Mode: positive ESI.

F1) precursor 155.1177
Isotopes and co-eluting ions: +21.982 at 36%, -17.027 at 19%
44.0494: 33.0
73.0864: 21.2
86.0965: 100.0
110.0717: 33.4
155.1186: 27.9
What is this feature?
The ion is C8H15N2O+. Confidence 0.98. tR 17.8 min. Energy setting: 50.
Assigned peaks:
  44.0494 = C2H6N+
  86.0965 = C5H12N+
  155.1186 = C8H15N2O+ (precursor)

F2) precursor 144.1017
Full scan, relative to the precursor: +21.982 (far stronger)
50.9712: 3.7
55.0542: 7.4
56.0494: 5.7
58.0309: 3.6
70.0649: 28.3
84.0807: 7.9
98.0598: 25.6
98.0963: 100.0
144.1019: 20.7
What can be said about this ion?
The ion is C7H14NO2+. Confidence 1.00. tR 17.8 min. Energy setting: 50.
Assigned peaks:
  55.0542 = C4H7+
  56.0494 = C3H6N+
  70.0649 = C4H8N+
  84.0807 = C5H10N+
  98.0598 = C5H8NO+
  98.0963 = C6H12N+
  144.1019 = C7H14NO2+ (precursor)

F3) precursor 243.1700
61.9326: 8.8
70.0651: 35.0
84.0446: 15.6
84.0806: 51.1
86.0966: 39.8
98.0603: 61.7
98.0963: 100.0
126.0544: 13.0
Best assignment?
The ion is C12H23N2O3+. Confidence 0.96. tR 17.8 min. Energy setting: 50.
Assigned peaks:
  70.0651 = C4H8N+
  84.0446 = C4H6NO+
  84.0806 = C5H10N+
  86.0966 = C5H12N+
  98.0603 = C5H8NO+
  98.0963 = C6H12N+
  126.0544 = C6H8NO2+

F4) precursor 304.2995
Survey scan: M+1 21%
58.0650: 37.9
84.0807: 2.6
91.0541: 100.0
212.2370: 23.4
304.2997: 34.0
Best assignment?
The ion is C21H38N+. Confidence 1.00. tR 17.8 min. Energy setting: 50.
Assigned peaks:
  58.0650 = C3H8N+
  91.0541 = C7H7+
  212.2370 = C14H30N+
  304.2997 = C21H38N+ (precursor)

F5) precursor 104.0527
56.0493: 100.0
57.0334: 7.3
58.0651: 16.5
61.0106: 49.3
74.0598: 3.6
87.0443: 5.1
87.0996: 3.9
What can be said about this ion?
The ion is C4H10NS+. Possibly formed in the source. Confidence 1.00. tR 17.8 min. Energy setting: 50.
Assigned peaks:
  56.0493 = C3H6N+
  58.0651 = C3H8N+
  61.0106 = C2H5S+

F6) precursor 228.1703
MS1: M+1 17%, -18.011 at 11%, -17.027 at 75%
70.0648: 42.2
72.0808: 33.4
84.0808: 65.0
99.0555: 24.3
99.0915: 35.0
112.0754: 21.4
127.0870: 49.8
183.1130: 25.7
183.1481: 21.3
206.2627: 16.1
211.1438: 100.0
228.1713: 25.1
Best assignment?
The ion is C11H22N3O2+. Confidence 0.97. tR 17.8 min. Energy setting: 50.
Assigned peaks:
  70.0648 = C4H8N+
  72.0808 = C4H10N+
  84.0808 = C5H10N+
  99.0555 = C4H7N2O+
  99.0915 = C5H11N2+
  112.0754 = C6H10NO+
  127.0870 = C6H11N2O+
  183.1130 = C9H15N2O2+
  183.1481 = C10H19N2O+
  211.1438 = C11H19N2O2+
  228.1713 = C11H22N3O2+ (precursor)

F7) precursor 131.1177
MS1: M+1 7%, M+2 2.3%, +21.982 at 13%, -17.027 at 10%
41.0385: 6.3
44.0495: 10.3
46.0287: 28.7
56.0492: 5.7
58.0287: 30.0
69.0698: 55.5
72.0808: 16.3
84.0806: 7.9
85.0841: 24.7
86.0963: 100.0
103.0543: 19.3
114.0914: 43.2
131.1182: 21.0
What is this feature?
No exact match. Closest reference: C3 1 N-Acyl Cadaverine, C=CC(=O)NCCCCCN ([M+H]+ 157.1335), shifted by -26.0157 (-C2H2). 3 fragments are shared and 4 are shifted. Ion C6H15N2O+, neutral C6H14N2O. Treat the relationship as a lead only. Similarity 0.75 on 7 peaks. tR 17.8 min. Energy setting: 50.
Assigned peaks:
  46.0287 = CH4NO+
  58.0287 = C2H4NO+
  69.0698 = C5H9+
  72.0808 = C4H10N+
  84.0806 = C5H10N+
  86.0963 = C5H12N+
  114.0914 = C6H12NO+
  131.1182 = C6H15N2O+ (precursor)

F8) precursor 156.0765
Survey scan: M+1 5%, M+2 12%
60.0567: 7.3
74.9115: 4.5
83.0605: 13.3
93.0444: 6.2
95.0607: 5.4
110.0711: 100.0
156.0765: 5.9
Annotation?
The ion is C6H10N3O2+. Likely class: Carboxylic acids and derivatives. Confidence 1.00. tR 17.8 min. Energy setting: 50.
Assigned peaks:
  83.0605 = C4H7N2+
  93.0444 = C5H5N2+
  95.0607 = C5H7N2+
  110.0711 = C5H8N3+
  156.0765 = C6H10N3O2+ (precursor)

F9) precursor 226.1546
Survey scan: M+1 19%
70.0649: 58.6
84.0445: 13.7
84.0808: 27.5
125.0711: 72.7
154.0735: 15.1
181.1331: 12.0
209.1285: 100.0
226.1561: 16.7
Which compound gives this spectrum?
Ion C11H20N3O2+, likely [M+H]+ of C11H19N3O2; structure open. Likely class: Carboxylic acids and derivatives. Confidence 0.82. tR 17.8 min. Energy setting: 50.
Structure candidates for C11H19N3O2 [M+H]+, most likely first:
  30% NCCCCC1NC(=O)C2CCCN2C1=O
  70% none of these
Assigned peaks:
  70.0649 = C4H8N+
  84.0445 = C4H6NO+
  84.0808 = C5H10N+
  125.0711 = C6H9N2O+
  154.0735 = C7H10N2O2+•
  181.1331 = C10H17N2O+
  209.1285 = C11H17N2O2+
  226.1561 = C11H20N3O2+ (precursor)

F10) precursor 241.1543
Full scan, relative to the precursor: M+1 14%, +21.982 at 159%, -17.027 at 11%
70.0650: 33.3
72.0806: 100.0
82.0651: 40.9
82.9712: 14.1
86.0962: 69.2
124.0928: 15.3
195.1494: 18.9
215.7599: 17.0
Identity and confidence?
The ion is C12H21N2O3+. Likely class: Carboxylic acids and derivatives. Confidence 1.00. tR 17.8 min. Energy setting: 50.
Assigned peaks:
  70.0650 = C4H8N+
  72.0806 = C4H10N+
  82.0651 = C5H8N+
  86.0962 = C5H12N+
  195.1494 = C11H19N2O+

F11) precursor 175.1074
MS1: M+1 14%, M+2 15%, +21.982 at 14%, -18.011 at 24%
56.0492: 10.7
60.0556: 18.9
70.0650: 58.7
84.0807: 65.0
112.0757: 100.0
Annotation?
The ion is C7H15N2O3+. Likely class: Carboxylic acids and derivatives. Confidence 0.99. tR 17.8 min. Energy setting: 50.
Structure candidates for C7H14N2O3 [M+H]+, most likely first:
  20% N-epsilon-Formyl-L-lysine, NC(CCCCNC=O)C(=O)O
  80% none of these
Assigned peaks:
  56.0492 = C3H6N+
  70.0650 = C4H8N+
  84.0807 = C5H10N+
  112.0757 = C6H10NO+

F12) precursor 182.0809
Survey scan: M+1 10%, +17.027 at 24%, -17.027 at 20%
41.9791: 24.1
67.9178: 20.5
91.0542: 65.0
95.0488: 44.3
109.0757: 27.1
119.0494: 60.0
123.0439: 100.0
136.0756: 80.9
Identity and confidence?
Tyrosine, C9H11NO3, [M+H]+, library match (level 2). SMILES NC(Cc1ccc(O)cc1)C(=O)O. (Organic acids and derivatives / Carboxylic acids and derivatives). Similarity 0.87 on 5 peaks. tR 17.8 min. Energy setting: 50.
Assigned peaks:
  91.0542 = C7H7+ benzyl/tropylium
  95.0488 = C6H7O+ (piece *c1ccc(O)cc1)
  119.0494 = C8H7O+
  123.0439 = C7H7O2+
  136.0756 = C8H10NO+ tyrosine immonium

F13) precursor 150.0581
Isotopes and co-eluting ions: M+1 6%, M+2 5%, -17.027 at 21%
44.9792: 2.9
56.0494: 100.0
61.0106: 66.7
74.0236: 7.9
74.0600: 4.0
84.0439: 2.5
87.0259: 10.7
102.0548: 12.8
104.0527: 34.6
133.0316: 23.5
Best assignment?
C5H11NO2S, seen as [M+H]+. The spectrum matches Methionine, CSCCC(N)C(=O)O (MSI level 2). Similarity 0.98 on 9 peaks. tR 17.8 min. Energy setting: 50.
Assigned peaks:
  56.0494 = C3H6N+
  61.0106 = C2H5S+
  74.0236 = C2H4NO2+
  74.0600 = C3H8NO+
  84.0439 = C4H6NO+
  87.0259 = C4H7S+
  102.0548 = C4H8NO2+
  104.0527 = C4H10NS+
  133.0316 = C5H9O2S+

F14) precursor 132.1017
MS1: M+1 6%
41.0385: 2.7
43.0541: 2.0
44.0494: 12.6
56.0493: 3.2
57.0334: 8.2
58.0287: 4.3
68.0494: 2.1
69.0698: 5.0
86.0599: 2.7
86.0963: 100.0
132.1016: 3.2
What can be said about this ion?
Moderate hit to Leucine, CC(C)CC(N)C(=O)O; C6H13NO2 as [M+H]+. The formula is firmer than the structure. The isomer Norleucine (CCCCC(N)C(=O)O) fits about as well. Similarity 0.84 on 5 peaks. tR 17.8 min. Energy setting: 50.
Assigned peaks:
  41.0385 = C3H5+
  43.0541 = C3H7+
  44.0494 = C2H6N+
  69.0698 = C5H9+
  86.0963 = C5H12N+
  132.1016 = C6H14NO2+ (precursor)

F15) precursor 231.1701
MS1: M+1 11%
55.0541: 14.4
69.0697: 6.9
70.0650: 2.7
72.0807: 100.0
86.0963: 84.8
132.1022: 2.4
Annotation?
[M+H]+, C11H22N2O3, C(C)(C)C(N)C(=O)NC(C(=O)O)C(C)CC, ValylIsoleucine [level 2] Stereochemistry is not determined. Class: Carboxylic acids and derivatives. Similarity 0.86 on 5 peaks. tR 17.8 min. Energy setting: 50.
Assigned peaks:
  55.0541 = C4H7+
  70.0650 = C4H8N+
  72.0807 = C4H10N+
  86.0963 = C5H12N+
  132.1022 = C6H14NO2+

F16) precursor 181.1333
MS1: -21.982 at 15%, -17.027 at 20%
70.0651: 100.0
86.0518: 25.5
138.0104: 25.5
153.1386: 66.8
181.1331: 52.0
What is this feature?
The ion is C10H17N2O+. Confidence 0.99. tR 17.8 min. Energy setting: 50.
Structure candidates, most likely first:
  10% Smipine, O=CN1CCCCC1C1=NCCC1 as [M+H]+
  4% 1-piperidin-1-ylpyrrolidine-2-carboxylic acid, O=C(O)C1CCCN1N1CCCCC1 as [M+H-H2O]+
  86% none of these
Assigned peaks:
  70.0651 = C4H8N+
  153.1386 = C9H17N2+
  181.1331 = C10H17N2O+ (precursor)

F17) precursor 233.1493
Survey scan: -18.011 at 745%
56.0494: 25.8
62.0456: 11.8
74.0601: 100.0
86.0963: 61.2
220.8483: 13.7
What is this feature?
Ion C10H21N2O4+, likely [M+H]+ of C10H20N2O4; structure open. Likely class: Carboxylic acids and derivatives. Confidence 0.99. tR 17.8 min. Energy setting: 50.
Assigned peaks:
  56.0494 = C3H6N+
  74.0601 = C3H8NO+
  86.0963 = C5H12N+

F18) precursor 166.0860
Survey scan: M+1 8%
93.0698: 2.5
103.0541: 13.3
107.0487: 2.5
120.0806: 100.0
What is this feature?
Phenylalanine, C9H11NO2, [M+H]+, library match (level 2). SMILES NC(Cc1ccccc1)C(=O)O. (Organic acids and derivatives > Carboxylic acids and derivatives). tR 17.8 min. Energy setting: 50.
Assigned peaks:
  93.0698 = C7H9+
  103.0541 = C8H7+
  107.0487 = C7H7O+
  120.0806 = C8H10N+

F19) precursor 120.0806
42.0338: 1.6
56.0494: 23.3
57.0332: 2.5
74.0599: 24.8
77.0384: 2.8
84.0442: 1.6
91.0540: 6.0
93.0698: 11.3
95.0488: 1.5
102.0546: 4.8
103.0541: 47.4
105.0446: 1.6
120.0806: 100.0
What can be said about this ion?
The ion is C8H10N+. Possibly formed in the source. Confidence 1.00. tR 17.8 min. Energy setting: 50.
Assigned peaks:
  56.0494 = C3H6N+
  77.0384 = C6H5+
  91.0540 = C7H7+
  93.0698 = C7H9+
  103.0541 = C8H7+
  120.0806 = C8H10N+ (precursor)

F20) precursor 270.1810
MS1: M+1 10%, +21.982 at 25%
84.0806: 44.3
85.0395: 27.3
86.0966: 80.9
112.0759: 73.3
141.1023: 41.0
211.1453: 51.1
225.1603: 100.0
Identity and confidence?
The ion is C13H24N3O3+. Likely class: Carboxylic acids and derivatives. Confidence 0.94. tR 17.8 min. Energy setting: 50.
Assigned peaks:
  84.0806 = C5H10N+
  85.0395 = C3H5N2O+
  86.0966 = C5H12N+
  112.0759 = C6H10NO+
  141.1023 = C7H13N2O+
  225.1603 = C12H21N2O2+

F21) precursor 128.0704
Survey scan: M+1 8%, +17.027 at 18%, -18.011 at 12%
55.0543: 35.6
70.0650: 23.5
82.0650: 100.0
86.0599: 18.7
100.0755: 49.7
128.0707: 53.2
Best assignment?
Ion C6H10NO2+, likely [M+H]+ of C6H9NO2; structure open. Confidence 0.85. tR 17.8 min. Energy setting: 50.
Assigned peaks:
  55.0543 = C4H7+
  70.0650 = C4H8N+
  82.0650 = C5H8N+
  86.0599 = C4H8NO+
  100.0755 = C5H10NO+
  128.0707 = C6H10NO2+ (precursor)

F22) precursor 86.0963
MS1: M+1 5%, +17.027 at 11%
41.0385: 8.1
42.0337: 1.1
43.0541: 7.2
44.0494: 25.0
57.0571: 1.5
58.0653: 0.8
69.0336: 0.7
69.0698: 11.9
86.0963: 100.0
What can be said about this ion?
The ion is C5H12N+. Possibly formed in the source. Confidence 1.00. tR 17.8 min. Energy setting: 50.
Assigned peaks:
  41.0385 = C3H5+
  42.0337 = C2H4N+
  43.0541 = C3H7+
  44.0494 = C2H6N+
  69.0698 = C5H9+
  86.0963 = C5H12N+ (precursor)

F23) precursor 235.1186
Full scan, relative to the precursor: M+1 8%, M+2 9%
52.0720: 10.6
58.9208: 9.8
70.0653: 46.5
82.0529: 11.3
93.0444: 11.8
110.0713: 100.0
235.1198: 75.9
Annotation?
The ion is C11H15N4O2+. Likely class: Carboxylic acids and derivatives. Confidence 1.00. tR 17.8 min. Energy setting: 50.
Assigned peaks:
  70.0653 = C4H8N+
  93.0444 = C5H5N2+
  110.0713 = C5H8N3+
  235.1198 = C11H15N4O2+ (precursor)

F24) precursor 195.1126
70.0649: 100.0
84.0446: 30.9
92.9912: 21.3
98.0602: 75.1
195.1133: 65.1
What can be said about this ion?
The ion is C10H15N2O2+. Confidence 0.99. tR 17.8 min. Energy setting: 50.
Assigned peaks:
  70.0649 = C4H8N+
  84.0446 = C4H6NO+
  98.0602 = C5H8NO+
  195.1133 = C10H15N2O2+ (precursor)

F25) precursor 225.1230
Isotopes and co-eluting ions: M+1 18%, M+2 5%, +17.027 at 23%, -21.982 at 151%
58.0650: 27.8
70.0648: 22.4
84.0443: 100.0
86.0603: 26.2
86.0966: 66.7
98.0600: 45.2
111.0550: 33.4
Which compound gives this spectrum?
The ion is C11H17N2O3+. Confidence 0.99. tR 17.8 min. Energy setting: 50.
Assigned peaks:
  58.0650 = C3H8N+
  70.0648 = C4H8N+
  84.0443 = C4H6NO+
  86.0603 = C4H8NO+
  86.0966 = C5H12N+
  98.0600 = C5H8NO+
  111.0550 = C5H7N2O+

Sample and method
Organism or sample type: Escherichia coli
Instrument: Thermo Orbitrap Exploris 240
Sample metadata: strain: clinical isolate; treatment: untreated growth control; material: culture supernatant; time: 2 h; sample source: E coli bacteria medium supernatant
Dataset: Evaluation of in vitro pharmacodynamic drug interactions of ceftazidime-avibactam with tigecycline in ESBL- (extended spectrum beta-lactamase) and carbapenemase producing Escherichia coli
